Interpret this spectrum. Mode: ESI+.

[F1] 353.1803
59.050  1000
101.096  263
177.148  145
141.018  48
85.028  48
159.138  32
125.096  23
C15H29O9+; most likely C15H28O9 as [M+H]+. No structure assigned. Class: Organooxygen compounds. RT = 174 s.
Peaks:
- 59.050: C3H7O+
- 85.028: C4H5O2+
- 101.096: C6H13O+
- 141.018: C6H5O4+
- 177.148: C9H21O3+

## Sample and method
Organism: Homo sapiens
Mass spectrometer: Q Exactive
Sample: material: urine; method: C18 RP-UHPLC, positive mode, Q Exactive; clinical group: no diabetes, overweight
Dataset: IIN - Seed Urine Data
